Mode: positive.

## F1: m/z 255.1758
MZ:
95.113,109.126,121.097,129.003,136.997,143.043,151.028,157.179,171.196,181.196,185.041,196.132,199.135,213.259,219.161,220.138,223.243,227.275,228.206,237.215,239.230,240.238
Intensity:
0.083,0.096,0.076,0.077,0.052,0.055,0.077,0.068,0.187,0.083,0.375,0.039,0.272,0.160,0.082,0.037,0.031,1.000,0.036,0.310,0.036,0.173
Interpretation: No annotation. Elutes at 382 s.

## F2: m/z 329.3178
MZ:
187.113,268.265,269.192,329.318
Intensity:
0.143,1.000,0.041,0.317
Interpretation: Ion formula C19H41N2O2+; adduct and structure open. Estimated probability 0.99. Elutes at 412 s.
Peak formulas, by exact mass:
  m/z 329.318 C19H41N2O2+ (precursor)
  m/z 268.265 C17H34NO+
Candidates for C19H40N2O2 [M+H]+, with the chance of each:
  N,N-dimethyl-3-(tetradecanoylamino)propan-1-amine oxide, CCCCCCCCCCCCCC(=O)NCCC[N+](C)(C)[O-]: 0.30
  none of these: 0.70

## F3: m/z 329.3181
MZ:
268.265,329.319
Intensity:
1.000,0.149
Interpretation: Ion formula C19H41N2O2+; adduct and structure open. Estimated probability 0.95. Elutes at 421 s.
Peak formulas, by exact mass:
  m/z 329.319 C19H41N2O2+ (precursor)
  m/z 268.265 C17H34NO+
Candidates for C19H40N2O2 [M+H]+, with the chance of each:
  N,N-dimethyl-3-(tetradecanoylamino)propan-1-amine oxide, CCCCCCCCCCCCCC(=O)NCCC[N+](C)(C)[O-]: 0.30
  N-[2-(2-hydroxyethylamino)ethyl]pentadecanamide, CCCCCCCCCCCCCCC(=O)NCCNCCO: 0.03
  none of these: 0.67

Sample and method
Organism or sample type: Homo sapiens
Acquired on: LTQ Orbitrap Velos
Study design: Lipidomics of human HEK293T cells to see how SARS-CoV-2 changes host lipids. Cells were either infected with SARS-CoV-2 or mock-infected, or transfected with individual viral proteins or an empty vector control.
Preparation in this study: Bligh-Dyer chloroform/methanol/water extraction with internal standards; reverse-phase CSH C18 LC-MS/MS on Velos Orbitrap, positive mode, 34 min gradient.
Material: cells
Treatment: viral protein NSP9 plasmid
Strain: HEK293T
Time: 48 h
Data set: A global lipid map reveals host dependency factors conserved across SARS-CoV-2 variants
